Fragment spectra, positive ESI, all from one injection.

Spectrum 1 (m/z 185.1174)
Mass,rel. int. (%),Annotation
69.0703,100,C5H9+
121.1013,69,C9H13+
93.0700,67,C7H9+
81.0701,59,C6H9+
97.1013,48,C7H13+
95.0857,34,C7H11+
139.1119,34,C9H15O+
97.0649,33,C6H9O+
55.0548,32,C4H7+
79.0545,27,C6H7+
67.0547,19,C5H7+
83.0494,17,C5H7O+
107.0855,13,
111.1169,9,C8H15+
131.0854,8,
85.0651,7,C5H9O+
57.0703,6,C4H9+
57.0340,6,C3H5O+
Interpretation: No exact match. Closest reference: Allyl hexanoate, C=CCOC(=O)CCCCC ([M+H]+ 157.1223), shifted by +27.9949 (+CO). Likely C10H16O3, observed as [M+H]+. The scaffold is a hypothesis. Observed at 201 s.

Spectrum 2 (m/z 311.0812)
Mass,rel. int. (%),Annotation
311.0813,100,C12H15N4O4S+ precursor
156.0770,66,C6H10N3O2+
156.0116,54,C6H6NO2S+
108.0445,29,C6H6NO+
245.1037,15,C12H13N4O2+
92.0496,13,C6H6N+
218.0235,10,C6H8N3O4S+
155.0692,5,
107.0857,3,
125.0962,3,
236.0342,3,
123.0806,3,
154.0614,3,C6H8N3O2+
173.0584,2,
230.0805,2,
68.0499,2,
110.0602,2,C6H8NO+
175.1483,2,
Interpretation: Neutral formula C12H14N4O4S ([M+H]+); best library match Sulfadimethoxine, SMILES COc1cc(NS(=O)(=O)c2ccc(N)cc2)nc(OC)n1. Alternative with the same formula: Sulfadoxine (COc1ncnc(NS(=O)(=O)c2ccc(N)cc2)c1OC). Observed at 200 s.

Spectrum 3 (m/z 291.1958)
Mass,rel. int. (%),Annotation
147.1170,100,C11H15+
99.0442,59,C5H7O2+
137.0963,45,C9H13O+
135.0806,44,C9H11O+
273.1850,34,C18H25O2+
133.1013,33,C10H13+
215.1432,32,C15H19O+
145.1014,27,C11H13+
119.0858,23,C9H11+
109.1014,20,C8H13+
105.0701,18,C8H9+
197.1328,15,C15H17+
173.1324,15,C13H17+
255.1747,14,C18H23O+
163.1119,14,C11H15O+
291.1967,14,C18H27O3+ precursor
71.0495,13,C4H7O+
107.0857,11,C8H11+
Interpretation: Likely formula C18H26O3 ([M+H]+, ion C18H27O3+). Observed at 200 s.

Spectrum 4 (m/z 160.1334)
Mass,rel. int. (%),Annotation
160.1335,100,C8H18NO2+ precursor
57.0705,23,C4H9+
104.0708,18,C4H10NO2+
118.0865,7,C5H12NO2+
90.0553,4,C3H8NO2+
55.0548,2,C4H7+
109.1013,2,
67.0546,1,C5H7+
83.0857,1,C6H11+
116.0709,1,C5H10NO2+
55.0184,1,C3H3O+
69.0704,1,
Interpretation: Composition C8H18NO2+; not identified further. Observed at 199 s.

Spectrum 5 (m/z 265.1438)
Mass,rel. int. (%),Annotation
165.0912,100,C10H13O2+
180.0781,45,C10H12O3+•
166.0989,33,C10H14O2+•
165.0549,32,C9H9O3+
176.0835,26,C11H12O2+•
208.0732,24,C11H12O4+•
173.0600,23,
159.0806,21,C11H11O+
194.0939,21,C11H14O3+•
193.0868,18,C11H13O3+
99.0439,17,C5H7O2+
161.0602,17,C10H9O2+
205.0861,16,C12H13O3+
265.1416,16,C15H21O4+ precursor
109.0650,15,C7H9O+
161.0967,15,C11H13O+
93.0699,14,C7H9+
189.0914,13,C12H13O2+
Interpretation: Composition C15H21O4+; not identified further. Observed at 199 s.

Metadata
Sample origin: Homo sapiens
MS platform: Q Exactive
Study design: Skin swabs from palms, back of hand and forehead were compared between people working in a pharmacy and people in a controlled environment. The study looks at possible drug contamination on skin.
Material: skin swab
Dataset: Pharm vs Control Skin study
Accession: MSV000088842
